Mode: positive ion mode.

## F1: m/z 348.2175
strong (>30%): 267.175 [C19H23O+ (CH7NO3 lost)] 331.191 [C20H27O4+ (NH3 lost)]
medium (5-30%): 81.070 [C6H9+] 93.070 [C7H9+] 95.086 [C7H11+] 107.086 [C8H11+] 109.102 [C8H13+] 161.096 [C11H13O+] 173.097 [C12H13O+] 201.092 [C13H13O2+] 202.095 209.133 211.113 249.164 [C19H21+ (CH9NO4 lost)] 268.178 285.186 [C19H25O2+ (CH5NO2 lost)] 313.180 [C20H25O3+ (H2O + NH3 lost)] 332.194
weak (<5%): 67.055 [C5H7+] 69.070 84.081 105.070 [C8H9+] 109.065 119.086 [C9H11+] 121.102 [C9H13+] 131.086 133.102 [C10H13+] 143.085 145.102 148.076 187.113 [C13H15O+] 212.116 225.128 286.189 295.170 330.179
-> Likely formula C20H26O4 ([M+NH4]+, ion C20H30NO4+). (p = 0.97). Retention time: 3.4 min.
Possible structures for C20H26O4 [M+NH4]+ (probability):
  0.12 15-Hydroxy-7-oxodehydroabietic acid, CC(C)(O)c1ccc2c(c1)C(=O)CC1C(C)(C(=O)O)CCCC21C
  0.05 C=C1C(=O)C23CCC4C(C)(C(=O)O)CCCC4(C)C2=CCC1(O)C3
  0.04 C=C1C(=O)C23CCC4C5(C)CCCC4(OC5=O)C2(C)CCC1(O)C3
  0.79 other

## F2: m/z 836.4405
strong (>30%): 86.097 [C5H12N+] 120.081 [C8H10N+] 201.124 [C9H17N2O3+] 229.119 [C10H17N2O4+] 344.146 [C14H22N3O7+]
medium (5-30%): 70.066 [C4H8N+] 72.081 [C4H10N+] 183.114 [C9H15N2O2+] 202.128 230.122 233.165 [C14H21N2O+] 261.160 [C15H21N2O2+] 345.149 376.188 457.230
weak (<5%): 84.045 87.100 88.040 [C3H6NO2+] 110.072 121.084 136.076 [C8H10NO+] 141.103 159.092 215.140 [C10H19N2O3+] 234.169 262.163 263.104 269.187 272.161 303.172 326.135 362.208 412.209 429.236 446.194 491.215
-> Likely formula C39H61N7O13 ([M+H]+, ion C39H62N7O13+). Class: Polypeptides. (p = 0.93). Retention time: 3.4 min.

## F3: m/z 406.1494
strong (>30%): 161.060 [C10H9O2+] 203.071 [C12H11O3+] 285.113 [C17H17O4+] 327.123 [C19H19O5+ (CH5NO3 lost)]
medium (5-30%): 81.070 [C6H9+] 86.097 93.070 [C7H9+] 95.086 [C7H11+] 99.044 [C5H7O2+] 105.070 [C8H9+] 107.086 [C8H11+] 109.102 [C8H13+] 121.102 [C9H13+] 123.117 [C9H15+] 125.060 [C7H9O2+] 133.102 [C10H13+] 137.060 [C8H9O2+] 145.102 [C11H13+] 147.118 [C11H15+] 153.055 [C8H9O3+] 175.076 [C11H11O2+] 221.060 [C15H9O2+] 225.092 [C15H13O2+] 247.060 [C13H11O5+] 253.086 [C16H13O3+] 267.102 [C17H15O3+] 286.116 295.097 [C18H15O4+] 309.112 [C19H17O4+ (CH7NO4 lost)] 317.211 325.108 [C19H17O5+ (CH7NO3 lost)] 328.126 335.222 345.134 [C19H21O6+ (CH3NO2 lost)] 353.102 [C20H17O6+ (2 H2O + NH3 lost)] 353.231
-> Likely formula C20H20O8 ([M+NH4]+, ion C20H24NO8+). (p = 0.95). Retention time: 3.1 min.
Possible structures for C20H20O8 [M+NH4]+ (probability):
  0.12 COc1cc(C2Oc3c(OC)cc(CCC(=O)O)cc3C2C(=O)O)ccc1O (in silico)
  0.04 COc1cc(C2OC(O)C3C(c4ccc(O)c(OC)c4)OC(=O)C23)ccc1O
  0.04 COc1cc(C2c3cc(O)c(OC)cc3C(CC(=O)O)C2C(=O)O)ccc1O
  0.80 other

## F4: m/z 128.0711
strong (>30%): 82.065 [C5H8N+ (CH2O2 lost)] 84.045 [C4H6NO+ (C2H4O lost)] 86.007 128.071 [C6H10NO2+ (precursor)]
medium (5-30%): 55.055 [C4H7+ (C2H3NO2 lost)] 70.066 [C4H8N+ (C2H2O2 lost)] 83.069 84.081 [C5H10N+ (CO2 lost)] 86.060 [C4H8NO+ (C2H2O lost)] 88.076 100.076 [C5H10NO+ (CO lost)] 111.969
weak (<5%): 56.050 57.045 58.066 59.061 67.055 69.034 69.070 71.050 77.001 81.070 83.049 83.061 83.086 85.007 85.065 87.056 95.012 98.014 99.092 109.023 110.024 110.060 111.044 112.967
-> Composition C6H10NO2+; not identified further. Class: Carboxylic acids and derivatives. (p = 1.00). Retention time: 3.3 min.
Possible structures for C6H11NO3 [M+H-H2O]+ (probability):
  0.07 Allysine, NC(CCCC=O)C(=O)O
  0.04 5-oxo-norleucine, CC(=O)CCC(N)C(=O)O
  0.04 4-amino-5-oxohexanoic acid, CC(=O)C(N)CCC(=O)O
  0.85 other

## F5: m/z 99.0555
strong (>30%): 60.045 [C2H6NO+ (C2HN lost)]
medium (5-30%): 55.055 56.050 [C3H6N+ (HNCO lost)] 59.061 72.045 [C3H6NO+ (HCN lost)] 99.056 [C4H7N2O+ (precursor)]
weak (<5%): 55.018 [C3H3O+ (CH4N2 lost)] 57.045 57.053 57.070 58.029 58.066 59.050 70.066 71.050 71.061 72.081 81.045 81.070 82.029 82.065 83.013 83.049 83.086
-> Composition C4H7N2O+; not identified further. (p = 0.95). Retention time: 3.1 min.

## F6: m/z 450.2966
strong (>30%): 110.072 [C5H8N3+] 450.297 [C24H40N3O5+ (precursor)]
medium (5-30%): 81.070 [C6H9+] 95.061 [C5H7N2+] 107.086 [C8H11+] 112.087 [C5H10N3+] 137.047 156.077 [C6H10N3O2+] 369.065 404.292 [C23H38N3O3+ (CH2O2 lost)]
weak (<5%): 67.055 [C5H7+] 69.070 [C5H9+] 72.081 74.072 83.061 [C4H7N2+] 84.081 [C5H10N+] 86.097 [C5H12N+] 91.054 93.070 [C7H9+] 95.049 95.086 [C7H11+] 105.070 109.101 [C8H13+] 111.075 114.067 [C4H8N3O+] 119.086 [C9H11+] 120.081 [C8H10N+] 121.102 [C9H13+] 126.023 133.102 [C10H13+] 134.028 137.097 145.102 147.118 [C11H15+] 405.297 406.306 [C23H40N3O3+ (CO2 lost)]
-> Best ion formula, uncertain: C24H40N3O5+. (p = 0.53). Retention time: 3.3 min.

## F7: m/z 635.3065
strong (>30%): 86.097 [C5H12N+] 166.087 [C9H12NO2+] 297.124 [C17H17N2O3+] 337.119 [C19H17N2O4+] 338.126 [C16H20NO7+] 339.135 [C19H19N2O4+] 371.161 [C20H23N2O5+] 462.203 [C26H28N3O5+]
medium (5-30%): 70.066 [C4H8N+] 72.081 [C4H10N+] 84.081 [C5H10N+] 120.081 [C8H10N+] 124.076 [C7H10NO+] 136.076 [C8H10NO+] 140.071 [C7H10NO2+] 146.061 [C9H8NO+] 148.076 [C9H10NO+] 164.071 [C9H10NO2+] 174.056 [C10H8NO2+] 176.071 [C10H10NO2+] 201.124 [C9H17N2O3+] 204.066 [C11H10NO3+] 273.160 [C16H21N2O2+] 279.113 [C17H15N2O2+] 287.140 [C16H19N2O3+] 298.130 [C14H20NO6+] 309.124 [C18H17N2O3+] 310.131 [C18H18N2O3+•] 311.139 340.139 369.146 [C20H21N2O5+] 463.207 478.198 [C26H28N3O6+] 494.229 [C27H32N3O6+] 603.283 [C33H39N4O7+ (CH4O lost)] 604.286
-> Likely formula C34H42N4O8 ([M+H]+, ion C34H43N4O8+). Class: Tetrapyrroles and derivatives. (p = 0.91). Retention time: 3.3 min.
Possible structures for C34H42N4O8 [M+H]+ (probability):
  0.12 CCC1=C(C)C(Cc2[nH]c(C3c4[nH]c(CC5NC(=O)C(C)=C5CCO)c(C)c4C(=O)C3C(=O)OC)c(CCC(=O)O)c2C)NC1=O (in silico)
  0.88 other

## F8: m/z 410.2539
strong (>30%): 85.029 [C4H5O2+] 123.044 [C7H7O2+] 249.149 [C15H21O3+] 410.254 [C22H36NO6+ (precursor)]
medium (5-30%): 60.081 [C3H10N+] 67.055 [C5H7+] 81.070 [C6H9+] 93.070 [C7H9+] 95.086 [C7H11+] 109.102 [C8H13+] 121.102 [C9H13+] 125.097 [C8H13O+] 144.102 [C7H14NO2+] 145.029 [C9H5O2+] 147.045 [C9H7O2+] 149.060 [C9H9O2+] 151.112 [C10H15O+] 163.076 [C10H11O2+] 177.055 [C10H9O3+] 189.113 [C9H17O4+] 235.144 250.152 265.155 277.217 [C18H29O2+] 279.232 [C18H31O2+] 351.181 [C19H27O6+ (C3H9N lost)] 393.226
weak (<5%): 86.097 [C5H12N+] 91.054 [C7H7+] 100.076 [C5H10NO+] 105.070 [C8H9+] 107.086 [C8H11+] 131.086 [C10H11+] 133.102 [C10H13+] 221.154 [C14H21O2+] 295.227 [C18H31O3+]
-> CAR 15:4;O2, C22H35NO6, [M+H]+; acylcarnitine by its class-specific fragments. Retention time: 3.2 min.

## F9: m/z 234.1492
strong (>30%): 234.149 [C14H20NO2+ (precursor)]
medium (5-30%): 59.050 [C3H7O+] 148.076 [C9H10NO+ (C5H10O lost)] 159.065 176.108 [C11H14NO+ (C3H6O lost)] 188.108 [C12H14NO+ (C2H6O lost)] 192.139 [C12H18NO+ (C2H2O lost)] 216.139 [C14H18NO+ (H2O lost)]
weak (<5%): 81.070 [C6H9+] 91.054 [C7H7+] 93.070 [C7H9+] 95.086 [C7H11+] 105.070 [C8H9+] 107.086 [C8H11+] 119.086 [C9H11+] 120.081 [C8H10N+] 121.102 [C9H13+] 129.070 [C10H9+] 131.086 [C10H11+] 145.102 [C11H13+ (C3H7NO2 lost)] 147.068 147.081 [C10H11O+ (C4H9NO lost)] 147.117 [C11H15+ (C3H5NO2 lost)] 150.092 [C9H12NO+ (C5H8O lost)] 162.092 [C10H12NO+ (C4H8O lost)] 163.099 164.108 [C10H14NO+ (C4H6O lost)] 171.117 [C13H15+ (CH5NO2 lost)] 177.055 177.111 190.124 [C12H16NO+ (C2H4O lost)] 192.103 [C11H14NO2+ (C3H6 lost)] 193.142 201.116 [C13H15NO+•] 217.142 217.159
-> Composition C14H20NO2+; not identified further. (p = 0.97). Retention time: 3.2 min.

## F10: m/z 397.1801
strong (>30%): 59.050 [C3H7O+] 91.054 [C7H7+] 131.071 [C6H11O3+] 149.075 [C5H13N2OS+] 190.087 [C11H12NO2+] 267.117 [C13H19N2O2S+] 379.169 [C19H27N2O4S+ (H2O lost)]
medium (5-30%): 70.066 [C4H8N+] 72.045 [C3H6NO+] 72.081 [C4H10N+] 74.072 78.038 [C2H8NS+] 81.070 [C6H9+] 84.081 [C5H10N+] 85.029 [C4H5O2+] 86.097 [C5H12N+] 93.070 [C7H9+] 95.086 [C7H11+] 99.056 [C4H7N2O+] 102.038 [C4H8NS+] 103.076 [C5H11O2+] 105.070 [C8H9+] 107.086 [C8H11+] 114.038 [C5H8NS+] 120.048 [C4H10NOS+] 120.081 [C8H10N+] 131.064 [C5H11N2S+] 132.048 [C5H10NOS+] 142.087 [C7H12NO2+] 148.076 [C9H10NO+] 159.059 [C6H11N2OS+] 191.090 268.120 379.246 380.172 397.185 [C19H29N2O5S+ (precursor)]
-> Likely formula C19H28N2O5S ([M+H]+, ion C19H29N2O5S+). (p = 0.98). Retention time: 3.3 min.
Possible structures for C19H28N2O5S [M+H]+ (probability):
  0.21 CC(C)(CO)C(O)C(=O)NCCC(=O)NCCSC(=O)Cc1ccccc1 (in silico)
  0.79 other

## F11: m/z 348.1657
strong (>30%): 121.102 [C9H13+] 163.112 [C11H15O+] 191.107 [C12H15O2+] 209.118 [C12H17O3+]
medium (5-30%): 67.055 [C5H7+] 69.070 [C5H9+] 71.049 [C4H7O+] 81.070 [C6H9+] 93.070 [C7H9+] 95.086 [C7H11+] 105.070 [C8H9+] 107.086 [C8H11+] 109.065 [C7H9O+] 109.102 [C8H13+] 119.086 [C9H11+] 121.065 [C8H9O+] 131.086 [C10H11+] 133.102 [C10H13+] 135.117 [C10H15+] 137.047 145.102 [C11H13+] 147.117 [C11H15+] 149.097 [C10H13O+] 164.116 181.123 [C11H17O2+] 192.111 210.121 224.092 227.128 [C12H19O4+] 277.217 295.227
weak (<5%): 79.054 [C6H7+] 83.086 [C6H11+] 97.065 [C6H9O+] 275.201 331.191
-> Likely formula C15H22O8 ([M+NH4]+, ion C15H26NO8+). (p = 0.95). Retention time: 3.1 min.

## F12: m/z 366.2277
strong (>30%): 267.175 [C19H23O+ (CH9NO4 lost)] 331.191 [C20H27O4+ (H2O + NH3 lost)]
medium (5-30%): 95.086 [C7H11+] 173.097 [C12H13O+] 209.133 211.112 212.116 249.164 [C19H21+] 268.178 285.185 [C19H25O2+ (CH7NO3 lost)] 286.189 313.180 [C20H25O3+ (2 H2O + NH3 lost)] 314.184 332.194
weak (<5%): 69.070 75.044 81.070 84.081 86.097 93.070 105.070 107.086 109.065 109.101 117.070 119.086 121.102 133.102 185.097 187.113 [C13H15O+] 197.097 211.149 225.128 295.170 348.217 349.200
-> Likely formula C20H28O5 ([M+NH4]+, ion C20H32NO5+). Class: Prenol lipids. (p = 0.94). Retention time: 3.2 min.

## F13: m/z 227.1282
strong (>30%): 95.086 [C7H11+] 135.117 [C10H15+ (C2H4O4 lost)] 145.102 [C11H13+ (CH6O4 lost)] 163.112 [C11H15O+ (CH2O2 + H2O lost)] 163.965 227.128 [C12H19O4+ (precursor)]
medium (5-30%): 67.055 [C5H7+] 69.070 [C5H9+] 70.066 79.055 [C6H7+] 81.070 [C6H9+] 83.086 [C6H11+] 85.065 [C5H9O+] 86.097 93.070 [C7H9+] 99.044 [C5H7O2+] 107.050 [C7H7O+] 107.086 [C8H11+] 109.102 [C8H13+] 116.071 116.952 117.960 119.086 [C9H11+] 121.065 [C8H9O+] 121.102 [C9H13+] 125.060 [C7H9O2+] 131.086 [C10H11+ (C2H8O4 lost)] 133.102 [C10H13+ (C2H6O4 lost)] 134.963 163.941 164.116 167.071 [C9H11O3+ (C3H8O lost)] 181.123 [C11H17O2+ (CH2O2 lost)] 181.952 186.957 209.118 [C12H17O3+ (H2O lost)]
-> The ion is best explained as C12H19O4+. Retention time: 3.3 min.

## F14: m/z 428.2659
strong (>30%): 81.070 [C6H9+] 85.029 [C4H5O2+] 86.097 93.070 [C7H9+] 107.086 [C8H11+] 149.133 [C11H17+] 384.275 [C21H38NO5+ (CO2 lost)]
medium (5-30%): 57.034 [C3H5O+] 60.081 67.055 [C5H7+] 69.070 [C5H9+] 70.066 79.055 [C6H7+] 91.054 [C7H7+] 95.049 [C6H7O+] 95.086 [C7H11+] 97.065 [C6H9O+] 105.070 [C8H9+] 109.065 [C7H9O+] 109.102 [C8H13+] 111.081 [C7H11O+] 118.087 119.086 [C9H11+] 121.065 [C8H9O+] 121.102 [C9H13+] 131.086 [C10H11+] 133.102 [C10H13+] 143.086 [C11H11+] 145.102 [C11H13+] 147.081 [C10H11O+] 147.117 [C11H15+] 149.096 [C10H13O+] 157.101 [C12H13+] 205.160 [C14H21O+] 223.170 [C14H23O2+] 385.279
-> Composition C22H38NO7+; not identified further. (p = 0.99). Retention time: 3.2 min.

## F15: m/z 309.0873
strong (>30%): 263.082 [C16H11N2O2+ (CH2O2 lost)] 281.092 [C16H13N2O3+ (CO lost)] 309.087 [C17H13N2O4+ (precursor)]
medium (5-30%): 84.081 206.085 264.085 282.096
weak (<5%): 67.055 81.070 82.065 93.070 95.086 107.086 119.086 196.095 207.093 235.087 265.088 273.185 291.195
-> Composition C17H13N2O4+; not identified further. (p = 0.99). Retention time: 3.2 min.

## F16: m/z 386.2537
strong (>30%): 81.070 [C6H9+] 86.097 93.070 [C7H9+] 95.049 [C6H7O+] 95.086 [C7H11+] 97.065 [C6H9O+] 105.070 [C8H9+] 107.086 [C8H11+] 109.065 [C7H9O+] 117.070 [C9H9+] 119.086 [C9H11+] 121.102 [C9H13+] 131.086 [C10H11+] 133.102 [C10H13+] 135.081 [C9H11O+] 145.102 [C11H13+] 149.097 [C10H13O+] 161.096 [C11H13O+] 167.107 [C10H15O2+] 307.191 [C18H27O4+ (C2H9NO2 lost)] 315.196 [C20H27O3+ (H9NO3 lost)] 333.207 [C20H29O4+ (2 H2O + NH3 lost)] 335.185
medium (5-30%): 67.055 [C5H7+] 69.070 [C5H9+] 72.081 79.055 [C6H7+] 91.054 [C7H7+] 109.102 [C8H13+] 123.081 [C8H11O+] 137.097 [C9H13O+] 143.086 [C11H11+] 159.117 [C12H15+] 171.117 [C13H15+] 173.097 [C12H13O+] 272.038
-> Composition C20H36NO6+; not identified further. (p = 0.99). Retention time: 3.2 min.

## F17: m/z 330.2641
strong (>30%): 57.070 [C4H9+] 60.045 [C2H6NO+] 67.055 [C5H7+] 81.070 [C6H9+] 82.065 [C5H8N+] 91.054 [C7H7+] 93.070 [C7H9+] 94.065 [C6H8N+] 95.086 [C7H11+] 109.102 [C8H13+] 122.097 [C8H12N+] 127.112 [C8H15O+] 276.233 [C18H30NO+ (3 H2O lost)] 294.243 [C18H32NO2+ (2 H2O lost)]
medium (5-30%): 69.070 [C5H9+] 79.055 [C6H7+] 83.086 [C6H11+] 84.081 [C5H10N+] 97.101 [C7H13+] 99.081 [C6H11O+] 105.070 [C8H9+] 107.086 [C8H11+] 117.070 [C9H9+] 119.086 [C9H11+] 121.102 [C9H13+] 125.097 [C8H13O+] 131.086 [C10H11+] 133.102 [C10H13+] 134.097 [C9H12N+] 135.117 [C10H15+] 145.102 [C11H13+] 189.113 [C9H17O4+] 264.232 [C17H30NO+ (CH6O3 lost)] 277.217 [C18H29O2+ (2 H2O + NH3 lost)] 295.246 312.254 [C18H34NO3+ (H2O lost)]
-> Likely formula C18H35NO4 ([M+H]+, ion C18H36NO4+). (p = 0.96). Retention time: 3.2 min.

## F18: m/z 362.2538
strong (>30%): 67.055 [C5H7+] 69.070 [C5H9+] 81.070 [C6H9+] 85.065 [C5H9O+] 93.070 [C7H9+] 95.086 [C7H11+] 97.065 [C6H9O+] 107.086 [C8H11+] 109.102 [C8H13+] 119.086 [C9H11+] 121.102 [C9H13+] 123.117 [C9H15+] 135.117 [C10H15+] 149.075 156.102 [C8H14NO2+] 233.132 259.090 273.186 [C18H25O2+ (H11NO4 lost)] 291.196 [C18H27O3+ (H9NO3 lost)] 309.207 [C18H29O4+ (2 H2O + NH3 lost)]
medium (5-30%): 57.070 [C4H9+] 83.086 [C6H11+] 95.049 [C6H7O+] 97.101 [C7H13+] 99.081 [C6H11O+] 105.070 [C8H9+] 109.065 [C7H9O+] 111.081 [C7H11O+] 123.081 [C8H11O+] 133.102 [C10H13+] 137.097 [C9H13O+] 137.133 [C10H17+] 145.102 [C11H13+] 147.117 [C11H15+] 149.133 [C11H17+] 345.186
-> Composition C18H36NO6+; not identified further. (p = 0.99). Retention time: 3.2 min.

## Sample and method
Sample origin: Mus musculus
Acquired on: Q-Exactive
Run details: genotype: Apoe knockout; material: feces
Dataset: ApoEKO IHC mousegut
Accession: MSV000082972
